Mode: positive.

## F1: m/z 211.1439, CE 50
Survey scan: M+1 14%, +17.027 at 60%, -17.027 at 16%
strong (>30%): 98.0599 [C5H8NO+] 70.0650 [C4H8N+]
medium (5-30%): 211.1440 [C11H19N2O2+ precursor] 126.0552 114.0906 [C6H12NO+ loss of C5H7NO] 111.0556 107.1204 86.0961 [C5H12N+] 84.0812 [C5H10N+] 84.0442 [C4H6NO+] 72.0808 [C4H10N+]
weak (<5%): 55.0543 [C4H7+]
Call: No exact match. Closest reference: Leucylproline, CC(C)CC(N)C(=O)N1CCCC1C(=O)O ([M+H]+ 229.1547), shifted by -18.0106 (-H2O). Ion formula C11H19N2O2+. Treat the relationship as a lead only. RT = 19.3 min

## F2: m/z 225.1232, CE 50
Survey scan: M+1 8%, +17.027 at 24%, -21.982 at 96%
strong (>30%): 225.1241 [C11H17N2O3+ precursor] 111.0555 [C5H7N2O+] 98.0602 [C5H8NO+] 86.0965 [C5H12N+] 86.0603 [C4H8NO+] 84.0444 [C4H6NO+] 70.0653 [C4H8N+]
medium (5-30%): 205.9841 188.1099
Call: Ion formula C11H17N2O3+; adduct and structure open. Estimated probability 1.00. RT = 19.3 min.
Structure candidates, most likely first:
- CC(C)CC1NC(=O)C2CC(=O)CN2C1=O as [M+H]+ (in silico), p=4%
- CC(C)CC1NC(=O)C(CCC(=O)O)NC1=O as [M+H-H2O]+, p=3%
- Pyroglutamylleucine, CC(C)CC(NC(=O)C1CCC(=O)N1)C(=O)O as [M+H-H2O]+, p=3%
- something else, p=90%

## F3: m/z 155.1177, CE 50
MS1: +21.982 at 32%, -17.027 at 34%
strong (>30%): 155.1176 [C8H15N2O+ precursor] 86.0964 [C5H12N+ loss of C3H3NO] 84.0805 [C5H10N+ loss of C3H5NO]
Call: Ion formula C8H15N2O+; adduct and structure open. Estimated probability 1.00. RT = 19.3 min

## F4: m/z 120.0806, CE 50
strong (>30%): 120.0806 [C8H10N+ precursor] 103.0540 [C8H7+ loss of NH3] 74.0599 56.0494 [C3H6N+ loss of C5H4]
medium (5-30%): 102.0546 93.0696 [C7H9+ loss of HCN]
weak (<5%): 91.0539 [C7H7+ loss of CH3N] 77.0385 [C6H5+ loss of C2H5N] 42.0338 [C2H4N+ loss of C6H6]
Call: Ion formula C8H10N+; adduct and structure open. Possibly formed in the source. Estimated probability 1.00. RT = 19.4 min

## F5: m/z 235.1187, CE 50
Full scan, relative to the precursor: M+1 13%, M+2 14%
strong (>30%): 235.1184 [C11H15N4O2+ precursor] 110.0711 [C5H8N3+] 70.0651 [C4H8N+]
medium (5-30%): 207.1236 [C10H15N4O+ loss of CO] 162.1027 [C9H12N3+ loss of C2H3NO2] 82.0526
Call: [M+H]+ of Cyclo(his-pro) (C11H14N4O2); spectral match. O=C1NC(Cc2cnc[nH]2)C(=O)N2CCCC12. RT = 19.4 min

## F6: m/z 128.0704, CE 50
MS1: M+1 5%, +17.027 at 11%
strong (>30%): 128.0707 [C6H10NO2+ precursor] 100.0756 [C5H10NO+ loss of CO] 82.0650 [C5H8N+ loss of CH2O2] 70.0651 [C4H8N+ loss of C2H2O2]
medium (5-30%): 123.0316 86.0601 [C4H8NO+ loss of C2H2O] 85.9616 55.0542 [C4H7+ loss of C2H3NO2] 49.9822
Call: Ion formula C6H10NO2+; adduct and structure open. Estimated probability 0.99. RT = 19.4 min.
Structure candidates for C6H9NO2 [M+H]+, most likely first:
- 5,6,7,7a-tetrahydro-3H-pyrrolo[1,2-c][1,3]oxazol-1-one, O=C1OCN2CCCC12, p=21%
- something else, p=79%

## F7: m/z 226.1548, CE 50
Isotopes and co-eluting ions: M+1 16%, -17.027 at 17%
strong (>30%): 209.1280 [C11H17N2O2+ loss of NH3] 125.0709 [C6H9N2O+] 84.0810 [C5H10N+] 70.0650 [C4H8N+]
medium (5-30%): 226.1568 [C11H20N3O2+ precursor] 181.1326 [C10H17N2O+ loss of CH3NO] 143.0227 115.0863 [C5H11N2O+] 94.9762 78.0140 63.0829
Call: Ion formula C11H20N3O2+; adduct and structure open. Estimated probability 0.99. RT = 19.4 min

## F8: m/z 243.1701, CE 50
strong (>30%): 98.0964 [C6H12N+] 98.0601 [C5H8NO+] 86.0967 [C5H12N+] 84.0810 [C5H10N+] 70.0649 [C4H8N+]
medium (5-30%): 226.1637 126.0555 [C6H8NO2+] 95.9095 84.0445 [C4H6NO+] 52.9998
Call: Ion formula C12H23N2O3+; adduct and structure open. Estimated probability 0.96. RT = 19.4 min

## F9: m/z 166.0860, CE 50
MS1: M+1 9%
strong (>30%): 120.0806 [C8H10N+ loss of CH2O2]
medium (5-30%): 103.0541 [C8H7+ loss of CH5NO2]
Call: [M+H]+, C9H11NO2, c1(CC(N)C(=O)O)ccccc1, Phenylalanine [level 2]. RT = 19.4 min

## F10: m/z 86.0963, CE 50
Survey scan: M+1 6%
strong (>30%): 86.0963 [C5H12N+ precursor] 44.0494 [C2H6N+ loss of C3H6]
medium (5-30%): 69.0698 [C5H9+ loss of NH3] 43.0541 [C3H7+ loss of C2H5N] 41.0385 [C3H5+ loss of C2H7N]
weak (<5%): 58.0651 [C3H8N+ loss of C2H4] 57.0572 42.0337 [C2H4N+ loss of C3H8]
Call: Ion formula C5H12N+; adduct and structure open. Possibly formed in the source. Estimated probability 1.00. RT = 19.4 min

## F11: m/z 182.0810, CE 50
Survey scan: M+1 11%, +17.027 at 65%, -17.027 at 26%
strong (>30%): 136.0759 [C8H10NO+ tyrosine immonium] 123.0439 [C7H7O2+ loss of C2H5NO] 119.0492 [C8H7O+ loss of CH5NO2] 109.0761 91.0544 [C7H7+ benzyl/tropylium]
medium (5-30%): 42.0124
Call: C9H11NO3, seen as [M+H]+; assigned to Tyrosine, NC(Cc1ccc(O)cc1)C(=O)O. Class: Carboxylic acids and derivatives. Estimated probability 0.92. RT = 19.4 min.
Structure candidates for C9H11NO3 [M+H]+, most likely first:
- Tyrosine, NC(Cc1ccc(O)cc1)C(=O)O, p=92%
- something else, p=8%

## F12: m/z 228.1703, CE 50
strong (>30%): 211.1440 [C11H19N2O2+ loss of NH3] 188.9170 183.1500 [C10H19N2O+ loss of CH3NO] 183.1129 [C9H15N2O2+ loss of C2H7N] 127.0862 [C6H11N2O+] 99.0917 [C5H11N2+] 99.0557 [C4H7N2O+] 84.0807 [C5H10N+] 72.0809 [C4H10N+] 70.0652 [C4H8N+]
medium (5-30%): 228.1700 [C11H22N3O2+ precursor] 79.0771
Call: Ion formula C11H22N3O2+; adduct and structure open. Estimated probability 0.97. RT = 19.4 min

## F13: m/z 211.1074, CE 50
strong (>30%): 98.0599 [C5H8NO+] 70.0650 [C4H8N+]
medium (5-30%): 203.1457 183.1482 126.0549 [C6H8NO2+ loss of C4H7NO] 111.0552 [C5H7N2O+] 86.0965 [C5H12N+] 84.0441 [C4H6NO+] 83.0601 [C4H7N2+] 72.0809 [C4H10N+] 56.0495 [C3H6N+]
Call: Ion formula C10H15N2O3+; adduct and structure open. Estimated probability 0.99. RT = 19.4 min.
Structure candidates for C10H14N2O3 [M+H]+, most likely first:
- Cyclic-Pro-hyp, O=C1C2CC(O)CN2C(=O)C2CCCN12, p=10%
- something else, p=90%

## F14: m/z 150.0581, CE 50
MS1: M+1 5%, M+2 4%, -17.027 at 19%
strong (>30%): 104.0526 [C4H10NS+ loss of CH2O2] 61.0106 [C2H5S+ loss of C3H7NO2] 56.0494 [C3H6N+ loss of C2H6O2S]
medium (5-30%): 133.0318 [C5H9O2S+ loss of NH3] 102.0550 [C4H8NO2+ loss of CH4S] 87.0263 [C4H7S+ loss of CH5NO2] 74.0601 [C3H8NO+ loss of C2H4OS] 74.0238 [C2H4NO2+ loss of C3H8S]
weak (<5%): 85.0285 [C4H5O2+ loss of CH7NS]
Call: [M+H]+, C5H11NO2S, C(=O)(O)C(N)CCSC, Methionine [level 2]. RT = 19.4 min

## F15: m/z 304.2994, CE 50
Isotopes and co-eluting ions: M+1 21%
strong (>30%): 304.2998 [C21H38N+ precursor] 91.0542 [C7H7+] 58.0650 [C3H8N+]
medium (5-30%): 212.2374 [C14H30N+ loss of C7H8]
Call: [M]+ of C21H38N: Benzododecinium, CCCCCCCCCCCC[N+](C)(C)Cc1ccccc1, or an isomer much like it. Estimated probability 0.97. RT = 19.4 min.
Structure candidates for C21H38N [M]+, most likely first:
- Benzododecinium, CCCCCCCCCCCC[N+](C)(C)Cc1ccccc1, p=97%
- something else, p=3%

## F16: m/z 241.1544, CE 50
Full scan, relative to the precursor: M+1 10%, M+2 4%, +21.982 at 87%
strong (>30%): 86.0965 [C5H12N+] 72.0805 [C4H10N+] 70.0653 [C4H8N+]
medium (5-30%): 241.1557 [C12H21N2O3+ precursor] 127.0873 [C6H11N2O+] 82.0652 [C5H8N+]
Call: Ion formula C12H21N2O3+; adduct and structure open. Estimated probability 1.00. RT = 19.4 min

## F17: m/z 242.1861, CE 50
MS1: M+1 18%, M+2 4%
strong (>30%): 225.1590 [C12H21N2O2+ loss of NH3] 141.1026 [C7H13N2O+] 86.0964 [C5H12N+] 84.0808 [C5H10N+]
medium (5-30%): 242.1856 [C12H24N3O2+ precursor] 197.1646 [C11H21N2O+ loss of CH3NO] 165.8868 152.1443 113.1075 [C6H13N2+] 112.0757 [C6H10NO+] 85.0396 [C3H5N2O+] 72.0811 [C4H10N+] 69.0698 [C5H9+]
Call: Ion formula C12H24N3O2+; adduct and structure open. Estimated probability 0.98. RT = 19.4 min

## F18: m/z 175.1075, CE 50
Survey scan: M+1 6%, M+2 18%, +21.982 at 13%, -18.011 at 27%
strong (>30%): 112.0753 [C6H10NO+ loss of CH5NO2] 84.0809 [C5H10N+ loss of C2H5NO3] 70.0651 [C4H8N+]
medium (5-30%): 112.0672 72.0807 [C4H10N+] 54.9395
Call: Ion formula C7H15N2O3+; adduct and structure open. Estimated probability 0.99. RT = 19.4 min.
Structure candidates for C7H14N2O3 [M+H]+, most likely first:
- N-epsilon-Formyl-L-lysine, NC(CCCCNC=O)C(=O)O, p=20%
- something else, p=80%

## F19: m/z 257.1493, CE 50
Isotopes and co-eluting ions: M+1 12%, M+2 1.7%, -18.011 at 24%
strong (>30%): 98.0963 [C6H12N+] 98.0599 [C5H8NO+] 70.0650 [C4H8N+]
medium (5-30%): 191.0563 126.0552 [C6H8NO2+] 84.0807 [C5H10N+]
weak (<5%): 242.7234 171.0890 58.9847
Call: Ion formula C12H21N2O4+; adduct and structure open. Class: Carboxylic acids and derivatives. Estimated probability 0.90. RT = 19.4 min.
Structure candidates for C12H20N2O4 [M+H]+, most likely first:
- CCC(C)C(NC(=O)C1CCCN1C=O)C(=O)O (in silico), p=6%
- CC(C)CC(NC(=O)C1CCCN1C=O)C(=O)O (in silico), p=4%
- something else, p=90%

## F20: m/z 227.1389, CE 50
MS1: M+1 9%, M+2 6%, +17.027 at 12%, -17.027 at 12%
strong (>30%): 227.1386 [C11H19N2O3+ precursor] 181.1334 [C10H17N2O+ loss of CH2O2] 153.1387 [C9H17N2+ loss of C2H2O3] 114.0552 [C5H8NO2+] 86.0966 [C5H12N+] 82.0647 [C5H8N+] 72.0808 [C4H10N+] 70.0652 [C4H8N+] 68.0495 [C4H6N+] 58.0651 [C3H8N+]
medium (5-30%): 124.1116 [C8H14N+] 99.9120 96.9827
Call: Likely formula C11H18N2O3 ([M+H]+, ion C11H19N2O3+). Class: Carboxylic acids and derivatives. Estimated probability 0.97. RT = 19.4 min.
Structure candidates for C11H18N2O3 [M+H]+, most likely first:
- cyclo(L-Leu-L-4-Hyp), CC(C)CC1NC(=O)C2CC(O)CN2C1=O, p=12%
- CC(C)CC1NC(=O)C2C(O)CCN2C1=O, p=10%
- CCC(C)C1NC(=O)C2C(O)CCN2C1=O, p=7%
- CCC(C)C1NC(=O)C2CCC(O)N2C1=O, p=4%
- Staphyloamide A, CCC(C)C1NC(=O)C2(O)CCCN2C1=O, p=4%
- something else, p=63%

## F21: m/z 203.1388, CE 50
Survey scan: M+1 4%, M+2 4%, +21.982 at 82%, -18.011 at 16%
strong (>30%): 86.0965 [C5H12N+]
medium (5-30%): 111.0203 71.0513 64.9603
Call: Ion formula C9H19N2O3+; adduct and structure open. Class: Carboxylic acids and derivatives. Estimated probability 0.92. RT = 19.4 min.
Structure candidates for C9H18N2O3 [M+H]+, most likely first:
- Leu-ala, CC(C)CC(N)C(=O)NC(C)C(=O)O, p=42%
- something else, p=58%

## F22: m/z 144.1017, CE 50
strong (>30%): 98.0963 [C6H12N+ loss of CH2O2] 98.0600 [C5H8NO+ loss of C2H6O] 70.0650 [C4H8N+ loss of C3H6O2]
medium (5-30%): 144.1021 [C7H14NO2+ precursor] 55.0543 [C4H7+ loss of C3H7NO2]
weak (<5%): 56.0493 [C3H6N+ loss of C4H8O2]
Call: Ion formula C7H14NO2+; adduct and structure open. Estimated probability 1.00. RT = 19.4 min

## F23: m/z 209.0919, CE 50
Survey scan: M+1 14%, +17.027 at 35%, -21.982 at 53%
strong (>30%): 181.0978 [C9H13N2O2+ loss of CO] 84.0442 [C4H6NO+] 70.0650 [C4H8N+]
medium (5-30%): 125.0713 [C6H9N2O+ loss of C4H4O2]
Call: Ion formula C10H13N2O3+; adduct and structure open. Class: Carboxylic acids and derivatives. Estimated probability 1.00. RT = 19.4 min.
Structure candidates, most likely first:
- 1,7-diazatricyclo[7.3.0.03,7]dodecane-2,6,8-trione, O=C1C2CCC(=O)N2C(=O)C2CCCN12 as [M+H]+, p=21%
- Cyclo(Pro-Glu), O=C(O)CCC1NC(=O)C2CCCN2C1=O as [M+H-H2O]+, p=10%
- PyroGlu-Pro, O=C1CCC(C(=O)N2CCCC2C(=O)O)N1 as [M+H-H2O]+, p=6%
- something else, p=63%

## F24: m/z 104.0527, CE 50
strong (>30%): 61.0106 [C2H5S+ loss of C2H5N] 56.0494 [C3H6N+ loss of CH4S]
medium (5-30%): 87.0438 74.0600 58.0651 [C3H8N+ loss of CH2S] 57.0335
weak (<5%): 60.0803 [C3H10N+ loss of CS]
Call: Ion formula C4H10NS+; adduct and structure open. Possibly formed in the source. Estimated probability 1.00. RT = 19.4 min

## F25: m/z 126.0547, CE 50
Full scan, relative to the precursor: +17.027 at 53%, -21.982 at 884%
strong (>30%): 126.0546 [C6H8NO2+ precursor] 98.0602 [C5H8NO+ loss of CO]
medium (5-30%): 70.0651 [C4H8N+ loss of C2O2]
Call: Ion formula C6H8NO2+; adduct and structure open. Estimated probability 1.00. RT = 19.4 min

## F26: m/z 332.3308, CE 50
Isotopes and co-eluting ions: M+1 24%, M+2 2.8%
strong (>30%): 332.3309 [C23H42N+ precursor] 91.0541 [C7H7+] 58.0650 [C3H8N+]
medium (5-30%): 240.2684 [C16H34N+ loss of C7H8]
Call: [M]+ of C23H42N: Benzyl-dimethyl-tetradecylammonium, CCCCCCCCCCCCCC[N+](C)(C)Cc1ccccc1, or an isomer much like it. Estimated probability 0.97. RT = 19.4 min.
Structure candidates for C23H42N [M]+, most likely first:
- Benzyl-dimethyl-tetradecylammonium, CCCCCCCCCCCCCC[N+](C)(C)Cc1ccccc1, p=97%
- something else, p=3%

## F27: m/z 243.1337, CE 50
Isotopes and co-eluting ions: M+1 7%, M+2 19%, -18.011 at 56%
strong (>30%): 98.0965 [C6H12N+] 98.0600 [C5H8NO+] 84.0804 [C5H10N+] 70.0651 [C4H8N+]
medium (5-30%): 126.0547 [C6H8NO2+] 86.0965 [C5H12N+] 84.0443 [C4H6NO+]
Call: Ion formula C11H19N2O4+; adduct and structure open. Estimated probability 0.99. RT = 19.4 min

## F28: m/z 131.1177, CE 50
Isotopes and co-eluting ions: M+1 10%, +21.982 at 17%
strong (>30%): 114.0914 [C6H12NO+ loss of NH3] 86.0963 [C5H12N+ loss of CH3NO] 69.0698 [C5H9+ loss of CH6N2O] 58.0287 [C2H4NO+ loss of C4H11N] 46.0287 [CH4NO+ loss of C5H11N]
medium (5-30%): 131.1179 [C6H15N2O+ precursor] 103.0542 85.0842 85.0478 72.0808 [C4H10N+ loss of C2H5NO] 57.0333 [C3H5O+ loss of C3H10N2] 41.0385 [C3H5+ loss of C3H10N2O]
Call: Likely formula C6H14N2O ([M+H]+, ion C6H15N2O+). Estimated probability 0.97. RT = 19.4 min.
Structure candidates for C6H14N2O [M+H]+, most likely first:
- N-(5-aminopentyl)formamide, NCCCCCNC=O, p=45%
- something else, p=55%

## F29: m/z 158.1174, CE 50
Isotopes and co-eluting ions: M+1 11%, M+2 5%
strong (>30%): 158.1173 [C8H16NO2+ precursor] 112.1119 [C7H14N+ loss of CH2O2]
medium (5-30%): 121.1087 112.0762 [C6H10NO+ loss of C2H6O] 86.0964 [C5H12N+ loss of C3H4O2] 84.0444 [C4H6NO+ loss of C4H10O] 70.0650 [C4H8N+ loss of C4H8O2] 69.0698 [C5H9+ loss of C3H7NO2] 56.0495 [C3H6N+] 44.0494 [C2H6N+]
weak (<5%): 112.0870
Call: Likely formula C8H15NO2 ([M+H]+, ion C8H16NO2+). Estimated probability 0.85. RT = 19.4 min.
Structure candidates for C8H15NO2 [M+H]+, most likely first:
- 2-(ethenylamino)-4-methylpentanoic acid, C=CNC(CC(C)C)C(=O)O, p=19%
- 2-methyl-4-(2-methylpropyl)-1,3-oxazolidin-5-one, CC(C)CC1NC(C)OC1=O, p=9%
- 2-(pentylideneamino)propanoic acid, CCCCC=NC(C)C(=O)O, p=6%
- C=CNC(C(=O)O)C(C)CC (in silico), p=5%
- something else, p=61%

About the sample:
Organism: Escherichia coli
Acquired on: Thermo Orbitrap Exploris 240
This injection: dose: 4x MIC; strain: clinical isolate; material: culture supernatant; time: 4 h
Title: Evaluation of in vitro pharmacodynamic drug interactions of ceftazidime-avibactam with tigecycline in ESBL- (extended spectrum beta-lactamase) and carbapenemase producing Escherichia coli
